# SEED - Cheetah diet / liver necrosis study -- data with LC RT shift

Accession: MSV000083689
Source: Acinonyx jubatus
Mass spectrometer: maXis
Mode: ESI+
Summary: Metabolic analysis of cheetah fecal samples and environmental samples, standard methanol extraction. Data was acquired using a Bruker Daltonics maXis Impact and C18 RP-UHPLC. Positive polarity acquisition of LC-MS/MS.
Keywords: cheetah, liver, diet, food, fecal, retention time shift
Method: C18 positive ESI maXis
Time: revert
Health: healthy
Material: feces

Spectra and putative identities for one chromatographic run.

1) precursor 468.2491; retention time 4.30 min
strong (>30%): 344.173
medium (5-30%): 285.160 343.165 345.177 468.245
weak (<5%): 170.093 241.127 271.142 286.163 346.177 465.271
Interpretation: The ion is C26H34N3O5+. Possibly formed in the source. (p = 0.93).
Peak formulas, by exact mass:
  285.160 C17H21N2O2+
  343.165 C19H23N2O4+
  344.173 C19H24N2O4+•
  468.245 precursor

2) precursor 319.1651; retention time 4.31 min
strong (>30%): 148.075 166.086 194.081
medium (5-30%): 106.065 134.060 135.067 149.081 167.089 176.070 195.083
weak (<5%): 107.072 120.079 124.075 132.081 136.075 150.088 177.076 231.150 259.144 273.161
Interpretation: Ion C17H23N2O4+, likely [M+H]+ of C17H22N2O4; structure open. (p = 0.88).
Peak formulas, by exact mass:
  106.065 C7H8N+
  124.075 C7H10NO+
  132.081 C9H10N+
  134.060 C8H8NO+
  148.075 C9H10NO+
  166.086 C9H12NO2+
  176.070 C10H10NO2+
  194.081 C10H12NO3+

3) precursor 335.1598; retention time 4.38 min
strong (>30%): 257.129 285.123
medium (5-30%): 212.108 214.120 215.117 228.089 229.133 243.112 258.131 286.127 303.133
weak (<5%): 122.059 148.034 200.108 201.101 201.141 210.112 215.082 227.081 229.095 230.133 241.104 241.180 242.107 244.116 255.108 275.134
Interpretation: Ion C17H23N2O5+, likely [M+H]+ of C17H22N2O5; structure open. (p = 0.94).
Peak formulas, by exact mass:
  212.108 C14H14NO+
  215.082 C12H11N2O2+
  229.133 C14H17N2O+
  243.112 C14H15N2O2+ (loss of C3H8O3)
  257.129 C15H17N2O2+ (loss of C2H6O3)
  285.123 C16H17N2O3+ (loss of CH6O2)

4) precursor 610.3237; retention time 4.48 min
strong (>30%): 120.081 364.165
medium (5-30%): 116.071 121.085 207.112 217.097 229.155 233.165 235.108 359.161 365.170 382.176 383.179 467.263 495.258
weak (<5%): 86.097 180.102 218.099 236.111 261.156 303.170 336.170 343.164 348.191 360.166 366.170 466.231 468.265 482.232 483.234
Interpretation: Ion C32H44N5O7+, likely [M+H]+ of C32H43N5O7; structure open. Likely class: Polypeptides. (p = 0.99).
Structure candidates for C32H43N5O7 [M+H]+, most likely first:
  CC(C)CC(NC(=O)C(Cc1ccccc1)NC(=O)C(CO)NC(=O)C(N)Cc1ccccc1)C(=O)N1CCCC1C(=O)O (in silico) (0.14)
  CCC(C)C(NC(=O)C(Cc1ccccc1)NC(=O)C(CO)NC(=O)C(N)Cc1ccccc1)C(=O)N1CCCC1C(=O)O (in silico) (0.10)
  not listed (0.76)
Peak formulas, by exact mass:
  116.071 C5H10NO2+
  120.081 C8H10N+
  180.102 C10H14NO2+
  207.112 C11H15N2O2+
  217.097 C12H13N2O2+
  229.155 C11H21N2O3+
  233.165 C14H21N2O+
  235.108 C12H15N2O3+
  303.170 C17H23N2O3+
  348.191 C18H26N3O4+
  359.161 C19H23N2O5+
  364.165 C21H22N3O3+
  382.176 C21H24N3O4+
  467.263 C23H37N3O7+•

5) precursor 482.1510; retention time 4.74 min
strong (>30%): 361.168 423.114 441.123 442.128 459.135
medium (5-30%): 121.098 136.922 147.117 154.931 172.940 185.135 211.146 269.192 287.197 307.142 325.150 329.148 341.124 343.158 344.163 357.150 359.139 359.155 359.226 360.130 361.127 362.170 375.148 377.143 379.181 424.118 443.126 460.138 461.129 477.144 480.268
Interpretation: Unknown.

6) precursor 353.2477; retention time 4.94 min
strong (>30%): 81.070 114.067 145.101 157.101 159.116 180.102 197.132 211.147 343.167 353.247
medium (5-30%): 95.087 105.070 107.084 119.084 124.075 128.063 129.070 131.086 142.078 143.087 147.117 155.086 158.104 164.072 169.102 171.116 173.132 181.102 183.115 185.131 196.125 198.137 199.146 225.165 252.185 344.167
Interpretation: The ion is C24H33O2+. Likely class: Steroids and steroid derivatives. (p = 1.00).
Peak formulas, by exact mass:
  81.070 C6H9+
  105.070 C8H9+
  129.070 C10H9+
  131.086 C10H11+
  142.078 C11H10+•
  145.101 C11H13+
  147.117 C11H15+
  155.086 C12H11+
  157.101 C12H13+
  159.116 C12H15+
  169.102 C13H13+
  171.116 C13H15+
  173.132 C13H17+
  181.102 C14H13+
  196.125 C15H16+•
  197.132 C15H17+
  211.147 C16H19+
  353.247 precursor

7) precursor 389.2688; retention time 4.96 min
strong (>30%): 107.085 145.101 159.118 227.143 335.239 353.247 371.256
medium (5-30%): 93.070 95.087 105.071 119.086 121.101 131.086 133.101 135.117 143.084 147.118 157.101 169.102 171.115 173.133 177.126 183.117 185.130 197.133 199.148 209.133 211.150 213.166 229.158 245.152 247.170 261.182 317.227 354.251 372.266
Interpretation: The ion is C24H37O4+. (p = 1.00).
Structure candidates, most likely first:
  3-Dehydrocholic acid, CC(CCC(=O)O)C1CCC2C3C(O)CC4CC(=O)CCC4(C)C3CC(O)C12C as [M+H-H2O]+ (0.15)
  3,12-Diketocholanic acid, CC(CCC(=O)O)C1CCC2C3CCC4CC(=O)CCC4(C)C3CC(=O)C12C as [M+H]+ (0.07)
  CC(CCC(=O)O)C1CCC2C3C(O)CC4(O)CC(O)CCC4(C)C3CC(O)C12C as [M+H-2H2O]+ (0.05)
  CC(CCC(=O)O)C1CCC2C3C(O)C(O)C4CC(O)CCC4(C)C3CC(O)C12C as [M+H-2H2O]+ (0.04)
  1beta-Hydroxycholic acid, CC(CCC(=O)O)C1CCC2C3C(O)CC4CC(O)CC(O)C4(C)C3CC(O)C12C as [M+H-2H2O]+ (0.04)
  not listed (0.65)
Peak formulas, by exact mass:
  93.070 C7H9+
  105.071 C8H9+
  107.085 C8H11+
  119.086 C9H11+
  121.101 C9H13+
  131.086 C10H11+
  133.101 C10H13+
  135.117 C10H15+
  145.101 C11H13+
  147.118 C11H15+
  157.101 C12H13+
  159.118 C12H15+
  169.102 C13H13+
  173.133 C13H17+
  183.117 C14H15+
  197.133 C15H17+
  199.148 C15H19+
  209.133 C16H17+
  227.143 C16H19O+
  229.158 C16H21O+
  317.227 C24H29+ (loss of H8O4)
  353.247 C24H33O2+ (loss of 2 H2O)
  372.266 C24H36O3+•

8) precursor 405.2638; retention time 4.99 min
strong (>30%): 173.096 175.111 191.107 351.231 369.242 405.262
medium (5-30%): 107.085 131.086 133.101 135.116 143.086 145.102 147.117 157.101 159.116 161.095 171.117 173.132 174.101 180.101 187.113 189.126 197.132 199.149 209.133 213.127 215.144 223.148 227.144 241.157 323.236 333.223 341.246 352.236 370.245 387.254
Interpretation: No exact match. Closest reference: Muricholic acid, CC(CCC(=O)O)C1CCC2C3C(O)C(O)C4CC(O)CCC4(C)C3CCC12C ([M+H-H2O]+ 391.2843), shifted by +13.9793 (+O -H2). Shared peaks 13, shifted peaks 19. Ion formula C24H37O5+. The formula is firmer than the structure.
Peak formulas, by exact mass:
  107.085 C8H11+
  131.086 C10H11+
  133.101 C10H13+
  135.116 C10H15+
  145.102 C11H13+
  147.117 C11H15+
  157.101 C12H13+
  159.116 C12H15+
  161.095 C11H13O+
  171.117 C13H15+
  173.096 C12H13O+
  173.132 C13H17+
  175.111 C12H15O+
  191.107 C12H15O2+
  197.132 C15H17+
  199.149 C15H19+
  209.133 C16H17+
  213.127 C15H17O+
  227.144 C16H19O+
  323.236 C23H31O+ (loss of CH6O4)
  351.231 C24H31O2+ (loss of 3 H2O)
  369.242 C24H33O3+ (loss of 2 H2O)
  387.254 C24H35O4+ (loss of H2O)
  405.262 precursor

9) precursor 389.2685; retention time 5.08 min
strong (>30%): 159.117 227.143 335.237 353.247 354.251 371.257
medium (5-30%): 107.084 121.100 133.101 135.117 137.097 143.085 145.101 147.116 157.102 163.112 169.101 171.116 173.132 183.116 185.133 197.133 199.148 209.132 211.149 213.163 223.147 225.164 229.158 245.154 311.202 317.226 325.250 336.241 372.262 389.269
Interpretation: The ion is C24H37O4+. (p = 1.00).
Peak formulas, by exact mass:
  133.101 C10H13+
  135.117 C10H15+
  137.097 C9H13O+
  143.085 C11H11+
  145.101 C11H13+
  147.116 C11H15+
  157.102 C12H13+
  159.117 C12H15+
  163.112 C11H15O+
  169.101 C13H13+
  171.116 C13H15+
  173.132 C13H17+
  185.133 C14H17+
  197.133 C15H17+
  199.148 C15H19+
  209.132 C16H17+
  211.149 C16H19+
  225.164 C17H21+
  227.143 C16H19O+
  229.158 C16H21O+
  245.154 C16H21O2+
  317.226 C24H29+ (loss of H8O4)
  335.237 C24H31O+ (loss of 3 H2O)
  353.247 C24H33O2+ (loss of 2 H2O)
  371.257 C24H35O3+ (loss of H2O)
  389.269 precursor

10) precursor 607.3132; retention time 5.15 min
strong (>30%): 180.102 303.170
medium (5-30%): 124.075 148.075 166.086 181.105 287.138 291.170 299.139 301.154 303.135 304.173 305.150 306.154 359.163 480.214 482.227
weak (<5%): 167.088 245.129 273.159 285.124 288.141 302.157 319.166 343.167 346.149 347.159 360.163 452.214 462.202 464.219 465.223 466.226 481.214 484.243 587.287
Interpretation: Ion C33H43N4O7+, likely [M+H]+ of C33H42N4O7; structure open. (p = 0.94).
Peak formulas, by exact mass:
  124.075 C7H10NO+
  148.075 C9H10NO+
  166.086 C9H12NO2+
  180.102 C10H14NO2+
  287.138 C16H19N2O3+
  291.170 C16H23N2O3+
  299.139 C17H19N2O3+
  301.154 C17H21N2O3+
  303.135 C16H19N2O4+
  303.170 C17H23N2O3+
  305.150 C16H21N2O4+

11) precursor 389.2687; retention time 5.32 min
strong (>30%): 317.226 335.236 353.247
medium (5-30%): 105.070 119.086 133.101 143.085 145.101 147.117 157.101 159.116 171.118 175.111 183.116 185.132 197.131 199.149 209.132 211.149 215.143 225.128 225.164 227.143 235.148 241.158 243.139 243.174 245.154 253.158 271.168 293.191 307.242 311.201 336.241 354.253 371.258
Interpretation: The ion is C24H37O4+. Likely class: Steroids and steroid derivatives. (p = 1.00).
Peak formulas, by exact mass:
  105.070 C8H9+
  119.086 C9H11+
  133.101 C10H13+
  143.085 C11H11+
  145.101 C11H13+
  147.117 C11H15+
  157.101 C12H13+
  171.118 C13H15+
  175.111 C12H15O+
  183.116 C14H15+
  185.132 C14H17+
  199.149 C15H19+
  209.132 C16H17+
  211.149 C16H19+
  215.143 C15H19O+
  225.164 C17H21+
  227.143 C16H19O+
  241.158 C17H21O+
  243.174 C17H23O+
  245.154 C16H21O2+
  307.242 C23H31+ (loss of CH6O4)
  311.201 C21H27O2+ (loss of C3H10O2)
  317.226 C24H29+ (loss of H8O4)
  335.236 C24H31O+ (loss of 3 H2O)
  353.247 C24H33O2+ (loss of 2 H2O)
  371.258 C24H35O3+ (loss of H2O)

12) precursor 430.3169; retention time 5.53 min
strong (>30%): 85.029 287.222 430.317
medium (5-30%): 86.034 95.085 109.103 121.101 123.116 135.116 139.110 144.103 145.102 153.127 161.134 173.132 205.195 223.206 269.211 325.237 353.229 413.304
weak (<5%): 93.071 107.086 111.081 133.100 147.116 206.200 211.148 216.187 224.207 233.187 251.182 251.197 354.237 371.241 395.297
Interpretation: [M+H]+ of CAR 16:1;O2, C23H43NO6 (rule-based lipid annotation).
Peak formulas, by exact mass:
  85.029 C4H5O2+
  93.071 C7H9+
  95.085 C7H11+
  121.101 C9H13+
  123.116 C9H15+
  135.116 C10H15+
  144.103 C7H14NO2+
  145.102 C11H13+
  147.116 C11H15+
  153.127 C10H17O+
  173.132 C13H17+
  205.195 C15H25+
  223.206 C15H27O+
  269.211 C16H29O3+
  287.222 C16H31O4+
  325.237 C19H33O4+
  430.317 precursor

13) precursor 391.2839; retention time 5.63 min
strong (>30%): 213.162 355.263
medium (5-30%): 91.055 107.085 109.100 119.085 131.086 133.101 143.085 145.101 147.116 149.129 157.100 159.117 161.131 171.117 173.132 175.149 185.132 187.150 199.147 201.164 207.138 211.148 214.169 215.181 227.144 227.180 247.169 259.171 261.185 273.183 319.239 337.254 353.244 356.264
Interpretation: Ion C24H39O4+, likely [M+H]+ of C24H38O4; structure open. Likely class: Steroids and steroid derivatives. (p = 0.78).
Structure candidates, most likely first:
  CC(CCC(=O)O)C1CCC2C3CC(=O)C4CC(O)CCC4(C)C3CCC12C as [M+H]+ (0.16)
  3beta,7beta-Dihydroxychol-5-en-24-oic Acid, CC(CCC(=O)O)C1CCC2C3C(O)C=C4CC(O)CCC4(C)C3CCC12C as [M+H]+ (0.06)
  Muricholic acid, CC(CCC(=O)O)C1CCC2C3C(O)C(O)C4CC(O)CCC4(C)C3CCC12C as [M+H-H2O]+ (0.04)
  12alpha-hydroxy-3-oxo-5beta-cholan-24-oate, CC(CCC(=O)O)C1CCC2C3CCC4CC(=O)CCC4(C)C3CC(O)C12C as [M+H]+ (0.04)
  not listed (0.70)
Peak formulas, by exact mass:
  91.055 C7H7+
  107.085 C8H11+
  109.100 C8H13+
  119.085 C9H11+
  131.086 C10H11+
  133.101 C10H13+
  143.085 C11H11+
  145.101 C11H13+
  147.116 C11H15+
  159.117 C12H15+
  171.117 C13H15+
  173.132 C13H17+
  175.149 C13H19+
  185.132 C14H17+
  201.164 C15H21+
  207.138 C13H19O2+
  211.148 C16H19+
  227.180 C17H23+
  247.169 C16H23O2+
  261.185 C17H25O2+
  355.263 C24H35O2+ (loss of 2 H2O)

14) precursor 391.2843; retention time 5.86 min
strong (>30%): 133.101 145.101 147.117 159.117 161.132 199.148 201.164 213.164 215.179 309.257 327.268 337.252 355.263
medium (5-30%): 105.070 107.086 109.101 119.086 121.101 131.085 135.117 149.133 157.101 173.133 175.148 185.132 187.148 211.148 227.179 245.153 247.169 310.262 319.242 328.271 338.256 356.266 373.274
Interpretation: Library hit: 12-Ketolithocholic acid; C24H38O4; [M+H]+; CC(CCC(=O)O)C1CCC2C3CCC4CC(O)CCC4(C)C3CC(=O)C12C. Class: Lipids and lipid-like molecules > Steroids and steroid derivatives.
Peak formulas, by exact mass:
  105.070 C8H9+
  107.086 C8H11+
  109.101 C8H13+
  119.086 C9H11+
  121.101 C9H13+
  131.085 C10H11+
  133.101 C10H13+
  135.117 C10H15+
  145.101 C11H13+
  147.117 C11H15+
  149.133 C11H17+
  157.101 C12H13+
  159.117 C12H15+
  161.132 C12H17+
  173.133 C13H17+
  175.148 C13H19+
  185.132 C14H17+
  187.148 C14H19+
  199.148 C15H19+
  201.164 C15H21+
  211.148 C16H19+
  213.164 C16H21+
  215.179 C16H23+
  227.179 C17H23+
  245.153 C16H21O2+
  247.169 C16H23O2+
  309.257 C23H33+ (loss of CH6O4)
  319.242 C24H31+ (loss of H8O4)
  327.268 C23H35O+ (loss of CH2O2 + H2O)
  337.252 C24H33O+ (loss of 3 H2O)
  355.263 C24H35O2+ (loss of 2 H2O)
  373.274 C24H37O3+ (loss of H2O)

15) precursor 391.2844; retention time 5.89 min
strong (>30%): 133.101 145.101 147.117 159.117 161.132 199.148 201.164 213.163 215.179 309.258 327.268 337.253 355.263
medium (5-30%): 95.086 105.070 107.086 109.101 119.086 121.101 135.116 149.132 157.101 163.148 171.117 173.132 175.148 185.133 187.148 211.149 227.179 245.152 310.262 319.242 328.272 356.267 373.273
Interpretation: 12-Ketolithocholic acid, C24H38O4, [M+H]+, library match (level 2). SMILES C12CCC3C(CC(=O)C4(C)C(C(C)CCC(=O)O)CCC34)C1(C)CCC(O)C2. (Steroids and steroid derivatives).
Peak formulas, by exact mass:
  95.086 C7H11+
  105.070 C8H9+
  107.086 C8H11+
  109.101 C8H13+
  119.086 C9H11+
  121.101 C9H13+
  133.101 C10H13+
  135.116 C10H15+
  145.101 C11H13+
  147.117 C11H15+
  149.132 C11H17+
  157.101 C12H13+
  159.117 C12H15+
  161.132 C12H17+
  163.148 C12H19+
  171.117 C13H15+
  173.132 C13H17+
  175.148 C13H19+
  185.133 C14H17+
  187.148 C14H19+
  199.148 C15H19+
  201.164 C15H21+
  211.149 C16H19+
  213.163 C16H21+
  215.179 C16H23+
  227.179 C17H23+
  309.258 C23H33+ (loss of CH6O4)
  319.242 C24H31+ (loss of H8O4)
  327.268 C23H35O+ (loss of CH2O2 + H2O)
  337.253 C24H33O+ (loss of 3 H2O)
  355.263 C24H35O2+ (loss of 2 H2O)
  373.273 C24H37O3+ (loss of H2O)

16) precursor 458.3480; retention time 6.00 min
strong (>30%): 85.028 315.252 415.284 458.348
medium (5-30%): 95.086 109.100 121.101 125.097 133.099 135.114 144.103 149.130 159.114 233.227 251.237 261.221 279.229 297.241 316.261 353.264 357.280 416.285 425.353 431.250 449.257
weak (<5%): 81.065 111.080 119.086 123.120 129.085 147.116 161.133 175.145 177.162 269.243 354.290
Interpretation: acylcarnitine; CAR 18:1;O2; C25H47NO6; [M+H]+. The places of the oxygens and of any double bond are not determined.
Peak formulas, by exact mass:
  85.028 C4H5O2+
  95.086 C7H11+
  109.100 C8H13+
  111.080 C7H11O+
  119.086 C9H11+
  121.101 C9H13+
  125.097 C8H13O+
  144.103 C7H14NO2+
  161.133 C12H17+
  233.227 C17H29+
  251.237 C17H31O+
  315.252 C18H35O4+
  357.280 C24H37O2+
  458.348 precursor

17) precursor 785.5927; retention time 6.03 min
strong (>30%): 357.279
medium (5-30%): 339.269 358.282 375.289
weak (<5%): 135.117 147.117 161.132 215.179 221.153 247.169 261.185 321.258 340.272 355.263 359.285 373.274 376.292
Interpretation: The ion is C48H81O8+. Likely class: Steroids and steroid derivatives. (p = 1.00).
Structure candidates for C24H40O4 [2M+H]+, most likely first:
  Deoxycholic acid, CC(CCC(=O)O)C1CCC2C3CCC4CC(O)CCC4(C)C3CC(O)C12C (0.30)
  ChenoDeoxyCholic acid, CC(CCC(=O)O)C1CCC2C3C(O)CC4CC(O)CCC4(C)C3CCC12C (0.13)
  Hyodeoxycholic acid, CC(CCC(=O)O)C1CCC2C3CC(O)C4CC(O)CCC4(C)C3CCC12C (0.05)
  CC(CCC(=O)O)C1CCC2C3CCC4CC(O)CCC4(C)C3C(O)CC12C (0.04)
  1beta,3alpha-Dihydroxy-5beta-cholan-24-oic Acid, CC(CCC(=O)O)C1CCC2C3CCC4CC(O)CC(O)C4(C)C3CCC12C (0.03)
  not listed (0.45)
Peak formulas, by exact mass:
  339.269 C24H35O+
  357.279 C24H37O2+
  373.274 C24H37O3+
  375.289 C24H39O3+

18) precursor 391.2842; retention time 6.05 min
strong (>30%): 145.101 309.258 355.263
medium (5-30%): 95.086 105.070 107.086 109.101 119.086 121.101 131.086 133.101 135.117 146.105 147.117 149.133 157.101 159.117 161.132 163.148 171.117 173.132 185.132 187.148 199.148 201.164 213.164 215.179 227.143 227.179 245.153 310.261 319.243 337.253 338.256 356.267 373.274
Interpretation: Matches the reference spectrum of 12-Ketolithocholic acid. Formula C24H38O4, ion [M+H]+, structure CC(CCC(=O)O)C1CCC2C3CCC4CC(O)CCC4(C)C3CC(=O)C12C. Belongs to Lipids and lipid-like molecules > Steroids and steroid derivatives.
Peak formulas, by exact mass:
  95.086 C7H11+
  105.070 C8H9+
  107.086 C8H11+
  109.101 C8H13+
  119.086 C9H11+
  121.101 C9H13+
  131.086 C10H11+
  133.101 C10H13+
  135.117 C10H15+
  145.101 C11H13+
  147.117 C11H15+
  149.133 C11H17+
  157.101 C12H13+
  159.117 C12H15+
  161.132 C12H17+
  163.148 C12H19+
  171.117 C13H15+
  173.132 C13H17+
  185.132 C14H17+
  187.148 C14H19+
  199.148 C15H19+
  201.164 C15H21+
  213.164 C16H21+
  215.179 C16H23+
  227.179 C17H23+
  245.153 C16H21O2+
  309.258 C23H33+ (loss of CH6O4)
  319.243 C24H31+ (loss of H8O4)
  337.253 C24H33O+ (loss of 3 H2O)
  355.263 C24H35O2+ (loss of 2 H2O)
  373.274 C24H37O3+ (loss of H2O)
